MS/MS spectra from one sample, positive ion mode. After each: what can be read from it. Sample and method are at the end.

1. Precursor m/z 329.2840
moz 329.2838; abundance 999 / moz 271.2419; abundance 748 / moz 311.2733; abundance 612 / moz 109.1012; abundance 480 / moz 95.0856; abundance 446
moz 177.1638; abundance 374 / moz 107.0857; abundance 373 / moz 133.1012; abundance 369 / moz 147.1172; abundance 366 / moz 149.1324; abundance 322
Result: The ion is C23H37O+. Retention time: 8.2 min.
Assigned peaks: 95.0856 = C7H11+; 107.0857 = C8H11+; 109.1012 = C8H13+; 133.1012 = C10H13+; 147.1172 = C11H15+; 149.1324 = C11H17+; 177.1638 = C13H21+; 271.2419 = C20H31+; 311.2733 = C23H35+; 329.2838 = C23H37O+ (precursor)

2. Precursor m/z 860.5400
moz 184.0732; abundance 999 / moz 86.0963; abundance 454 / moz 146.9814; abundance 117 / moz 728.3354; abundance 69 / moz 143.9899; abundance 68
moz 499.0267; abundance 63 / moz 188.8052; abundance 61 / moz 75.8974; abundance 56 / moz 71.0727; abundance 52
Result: The ion is C46H80NNaO10P+. This ion alone may not settle the call. Retention time: 8.4 min.
Assigned peaks: 86.0963 = C5H12N+; 143.9899 = C2H3NNaO5+; 146.9814 = C2H5NaO4P+

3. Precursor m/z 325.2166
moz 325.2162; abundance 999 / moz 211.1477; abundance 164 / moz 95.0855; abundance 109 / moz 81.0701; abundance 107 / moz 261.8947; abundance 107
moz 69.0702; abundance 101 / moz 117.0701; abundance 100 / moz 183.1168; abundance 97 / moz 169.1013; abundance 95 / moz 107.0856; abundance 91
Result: The ion is C22H29O2+. Retention time: 5.9 min.
Assigned peaks: 69.0702 = C5H9+; 81.0701 = C6H9+; 95.0855 = C7H11+; 107.0856 = C8H11+; 117.0701 = C9H9+; 169.1013 = C13H13+; 183.1168 = C14H15+; 211.1477 = C16H19+; 325.2162 = C22H29O2+ (precursor)

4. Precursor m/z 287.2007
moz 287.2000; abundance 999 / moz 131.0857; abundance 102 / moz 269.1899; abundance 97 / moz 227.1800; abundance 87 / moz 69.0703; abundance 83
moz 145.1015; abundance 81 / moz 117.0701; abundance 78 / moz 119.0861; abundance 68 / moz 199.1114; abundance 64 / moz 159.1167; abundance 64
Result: Formula only (level 4): ion C19H27O2+; adduct uncertain. Retention time: 5.8 min.
Assigned peaks: 69.0703 = C5H9+; 117.0701 = C9H9+; 119.0861 = C9H11+; 131.0857 = C10H11+; 145.1015 = C11H13+; 159.1167 = C12H15+; 199.1114 = C14H15O+; 227.1800 = C17H23+; 269.1899 = C19H25O+; 287.2000 = C19H27O2+ (precursor)

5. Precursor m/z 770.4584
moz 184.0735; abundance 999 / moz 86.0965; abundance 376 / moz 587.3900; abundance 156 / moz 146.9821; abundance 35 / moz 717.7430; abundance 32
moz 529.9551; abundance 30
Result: Not annotated. Retention time: 7.1 min.

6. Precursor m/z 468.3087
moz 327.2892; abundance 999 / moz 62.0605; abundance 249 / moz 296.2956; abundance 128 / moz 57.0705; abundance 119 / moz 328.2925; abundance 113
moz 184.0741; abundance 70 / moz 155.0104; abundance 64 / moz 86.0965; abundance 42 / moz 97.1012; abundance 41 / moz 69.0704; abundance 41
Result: The ion is C22H47NO7P+. Class: Glycerophospholipids. Retention time: 6.5 min.
Assigned peaks: 57.0705 = C4H9+; 62.0605 = C2H8NO+; 69.0704 = C5H9+; 86.0965 = C5H12N+; 97.1012 = C7H13+; 155.0104 = C3H8O5P+; 184.0741 = C5H15NO4P+; 296.2956 = C19H38NO+; 327.2892 = C20H39O3+

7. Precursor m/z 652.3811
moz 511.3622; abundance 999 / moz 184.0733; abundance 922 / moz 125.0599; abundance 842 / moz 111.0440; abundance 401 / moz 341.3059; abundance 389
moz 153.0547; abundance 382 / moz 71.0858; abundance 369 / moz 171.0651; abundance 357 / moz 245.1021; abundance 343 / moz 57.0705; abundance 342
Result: The ion is C31H59NO11P+. Retention time: 7.0 min.
Assigned peaks: 57.0705 = C4H9+; 71.0858 = C5H11+; 111.0440 = C6H7O2+; 125.0599 = C7H9O2+; 153.0547 = C8H9O3+; 171.0651 = C8H11O4+; 184.0733 = C5H15NO4P+; 245.1021 = C11H17O6+; 341.3059 = C21H41O3+; 511.3622 = C29H51O7+

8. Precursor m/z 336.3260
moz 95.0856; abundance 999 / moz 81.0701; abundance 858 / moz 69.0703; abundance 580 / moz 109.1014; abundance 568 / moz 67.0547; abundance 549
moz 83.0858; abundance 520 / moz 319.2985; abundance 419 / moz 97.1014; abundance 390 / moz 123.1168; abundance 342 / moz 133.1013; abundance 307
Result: The ion is C22H42NO+. Retention time: 7.3 min.
Assigned peaks: 67.0547 = C5H7+; 69.0703 = C5H9+; 81.0701 = C6H9+; 83.0858 = C6H11+; 95.0856 = C7H11+; 97.1014 = C7H13+; 109.1014 = C8H13+; 123.1168 = C9H15+; 133.1013 = C10H13+

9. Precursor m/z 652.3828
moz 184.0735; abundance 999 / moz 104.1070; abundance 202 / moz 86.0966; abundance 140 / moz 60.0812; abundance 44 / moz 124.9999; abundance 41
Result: Best ion formula, uncertain: C31H59NO11P+. Retention time: 6.2 min.
Assigned peaks: 60.0812 = C3H10N+; 86.0966 = C5H12N+; 104.1070 = C5H14NO+; 124.9999 = C2H6O4P+; 184.0735 = C5H15NO4P+

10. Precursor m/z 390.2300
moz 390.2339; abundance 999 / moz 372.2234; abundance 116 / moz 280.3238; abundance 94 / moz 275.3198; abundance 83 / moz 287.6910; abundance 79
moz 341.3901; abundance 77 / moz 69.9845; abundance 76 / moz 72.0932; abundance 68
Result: No annotation. Retention time: 5.7 min.

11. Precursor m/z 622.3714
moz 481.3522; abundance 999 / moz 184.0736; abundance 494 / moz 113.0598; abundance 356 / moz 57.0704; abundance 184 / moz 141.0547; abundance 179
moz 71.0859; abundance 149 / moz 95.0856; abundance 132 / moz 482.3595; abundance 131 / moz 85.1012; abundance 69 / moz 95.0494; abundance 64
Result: The ion is C30H57NO10P+. Retention time: 7.5 min.
Assigned peaks: 57.0704 = C4H9+; 71.0859 = C5H11+; 85.1012 = C6H13+; 95.0494 = C6H7O+; 95.0856 = C7H11+; 113.0598 = C6H9O2+; 141.0547 = C7H9O3+; 184.0736 = C5H15NO4P+; 481.3522 = C28H49O6+; 482.3595 = C24H53NO6P+

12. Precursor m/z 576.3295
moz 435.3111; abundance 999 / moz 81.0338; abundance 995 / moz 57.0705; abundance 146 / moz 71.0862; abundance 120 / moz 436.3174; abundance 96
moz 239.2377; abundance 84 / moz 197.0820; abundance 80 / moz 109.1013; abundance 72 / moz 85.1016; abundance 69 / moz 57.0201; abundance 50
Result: The ion is C28H51NO9P+. Class: Glycerophospholipids. Retention time: 6.1 min.
Assigned peaks: 57.0705 = C4H9+; 71.0862 = C5H11+; 81.0338 = C5H5O+; 85.1016 = C6H13+; 109.1013 = C8H13+; 197.0820 = C10H13O4+; 239.2377 = C16H31O+; 435.3111 = C26H43O5+; 436.3174 = C22H47NO5P+

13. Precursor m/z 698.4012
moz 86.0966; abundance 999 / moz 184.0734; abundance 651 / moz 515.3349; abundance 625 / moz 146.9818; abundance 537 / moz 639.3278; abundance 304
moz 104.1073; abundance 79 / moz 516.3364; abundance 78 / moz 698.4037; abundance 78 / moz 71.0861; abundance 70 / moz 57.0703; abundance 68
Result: C34H62NNaO10P+; most likely C34H62NO10P as [M+Na]+. No structure assigned. Retention time: 6.6 min.
Assigned peaks: 57.0703 = C4H9+; 71.0861 = C5H11+; 86.0966 = C5H12N+; 104.1073 = C5H14NO+; 146.9818 = C2H5NaO4P+; 639.3278 = C31H53NaO10P+; 698.4037 = C34H62NNaO10P+ (precursor)

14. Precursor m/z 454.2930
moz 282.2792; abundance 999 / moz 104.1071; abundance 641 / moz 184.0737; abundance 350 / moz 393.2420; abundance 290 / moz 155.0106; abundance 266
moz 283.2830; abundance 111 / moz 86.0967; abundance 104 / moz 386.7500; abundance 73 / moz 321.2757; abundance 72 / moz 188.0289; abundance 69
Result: [M+H]+ of LPC 13:0, C21H44NO7P (rule-based lipid annotation). Retention time: 5.7 min.
Assigned peaks: 86.0967 = C5H12N+; 104.1071 = C5H14NO+; 155.0106 = C3H8O5P+; 184.0737 = C5H15NO4P+; 282.2792 = C18H36NO+

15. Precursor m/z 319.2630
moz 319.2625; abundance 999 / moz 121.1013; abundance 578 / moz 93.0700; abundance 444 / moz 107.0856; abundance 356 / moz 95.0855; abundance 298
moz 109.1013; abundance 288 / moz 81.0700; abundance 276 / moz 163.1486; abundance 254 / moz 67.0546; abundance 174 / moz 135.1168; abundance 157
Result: The ion is C21H35O2+. Retention time: 7.6 min.
Assigned peaks: 67.0546 = C5H7+; 81.0700 = C6H9+; 93.0700 = C7H9+; 95.0855 = C7H11+; 107.0856 = C8H11+; 109.1013 = C8H13+; 121.1013 = C9H13+; 135.1168 = C10H15+; 163.1486 = C12H19+; 319.2625 = C21H35O2+ (precursor)

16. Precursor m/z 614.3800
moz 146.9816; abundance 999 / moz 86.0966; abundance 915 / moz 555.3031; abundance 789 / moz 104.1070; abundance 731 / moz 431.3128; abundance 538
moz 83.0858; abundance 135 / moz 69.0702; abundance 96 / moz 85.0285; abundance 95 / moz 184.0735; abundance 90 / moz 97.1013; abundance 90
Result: Lipid PC 22:1 (C30H58NO8P, [M+Na]+); chains and positions are not fixed. Retention time: 6.8 min.
Assigned peaks: 69.0702 = C5H9+; 83.0858 = C6H11+; 85.0285 = C4H5O2+; 86.0966 = C5H12N+; 97.1013 = C7H13+; 104.1070 = C5H14NO+; 146.9816 = C2H5NaO4P+; 431.3128 = C25H44NaO4+

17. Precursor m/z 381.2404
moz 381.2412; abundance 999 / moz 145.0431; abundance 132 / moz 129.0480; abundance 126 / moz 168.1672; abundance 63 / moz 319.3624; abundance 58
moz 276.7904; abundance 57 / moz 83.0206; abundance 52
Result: No annotation. Retention time: 7.2 min.

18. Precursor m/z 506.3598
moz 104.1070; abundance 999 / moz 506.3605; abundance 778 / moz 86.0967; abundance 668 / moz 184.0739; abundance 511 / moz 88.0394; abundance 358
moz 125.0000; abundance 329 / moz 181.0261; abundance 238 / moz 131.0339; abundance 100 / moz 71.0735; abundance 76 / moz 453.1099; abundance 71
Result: C26H53NO6P+; most likely C26H52NO6P as [M+H]+. No structure assigned. Retention time: 6.6 min.
Assigned peaks: 86.0967 = C5H12N+; 88.0394 = C3H6NO2+; 104.1070 = C5H14NO+; 125.0000 = C2H6O4P+; 181.0261 = C5H10O5P+; 184.0739 = C5H15NO4P+; 506.3605 = C26H53NO6P+ (precursor)

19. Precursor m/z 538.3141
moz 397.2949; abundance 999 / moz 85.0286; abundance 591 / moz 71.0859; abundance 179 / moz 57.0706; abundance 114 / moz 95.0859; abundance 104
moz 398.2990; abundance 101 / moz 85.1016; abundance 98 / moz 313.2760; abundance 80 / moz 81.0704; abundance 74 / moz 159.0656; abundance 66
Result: The ion is C25H49NO9P+. Retention time: 6.4 min.
Assigned peaks: 57.0706 = C4H9+; 71.0859 = C5H11+; 81.0704 = C6H9+; 85.0286 = C4H5O2+; 85.1016 = C6H13+; 95.0859 = C7H11+; 159.0656 = C7H11O4+; 397.2949 = C23H41O5+

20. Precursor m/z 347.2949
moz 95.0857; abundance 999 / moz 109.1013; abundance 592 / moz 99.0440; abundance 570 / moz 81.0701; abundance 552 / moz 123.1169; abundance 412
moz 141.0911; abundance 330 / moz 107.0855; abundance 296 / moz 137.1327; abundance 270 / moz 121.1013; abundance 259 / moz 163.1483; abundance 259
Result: The ion is C23H39O2+. Retention time: 8.2 min.
Assigned peaks: 81.0701 = C6H9+; 95.0857 = C7H11+; 99.0440 = C5H7O2+; 107.0855 = C8H11+; 109.1013 = C8H13+; 121.1013 = C9H13+; 123.1169 = C9H15+; 137.1327 = C10H17+; 141.0911 = C8H13O2+; 163.1483 = C12H19+

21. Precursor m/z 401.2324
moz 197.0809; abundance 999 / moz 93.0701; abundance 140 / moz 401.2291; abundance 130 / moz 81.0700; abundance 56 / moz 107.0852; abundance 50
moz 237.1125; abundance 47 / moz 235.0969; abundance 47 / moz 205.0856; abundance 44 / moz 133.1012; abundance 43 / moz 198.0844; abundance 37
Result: Best ion formula, uncertain: C24H33O5+. Retention time: 7.2 min.
Assigned peaks: 81.0700 = C6H9+; 93.0701 = C7H9+; 107.0852 = C8H11+; 133.1012 = C10H13+; 197.0809 = C10H13O4+; 205.0856 = C12H13O3+; 235.0969 = C13H15O4+; 237.1125 = C13H17O4+; 401.2291 = C24H33O5+ (precursor)

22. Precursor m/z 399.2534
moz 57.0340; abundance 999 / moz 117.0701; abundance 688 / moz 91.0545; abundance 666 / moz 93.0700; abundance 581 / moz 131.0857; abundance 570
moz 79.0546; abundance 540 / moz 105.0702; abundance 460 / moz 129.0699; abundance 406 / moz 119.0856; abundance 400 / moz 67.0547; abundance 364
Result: The ion is C25H35O4+. Retention time: 6.1 min.
Assigned peaks: 57.0340 = C3H5O+; 67.0547 = C5H7+; 79.0546 = C6H7+; 91.0545 = C7H7+; 93.0700 = C7H9+; 105.0702 = C8H9+; 117.0701 = C9H9+; 119.0856 = C9H11+; 129.0699 = C10H9+; 131.0857 = C10H11+

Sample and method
Organism: Mus musculus
Acquired on: Q Exactive
Study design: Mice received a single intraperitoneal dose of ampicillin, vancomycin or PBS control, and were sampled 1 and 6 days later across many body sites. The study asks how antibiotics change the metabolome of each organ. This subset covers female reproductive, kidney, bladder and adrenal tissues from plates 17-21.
This injection: material: kidney; extract: methanol-water (1:1); sex: female; method: C18 reverse phase, positive ESI, Q Exactive
Title: ABX 3D Mouse Plates 17-21
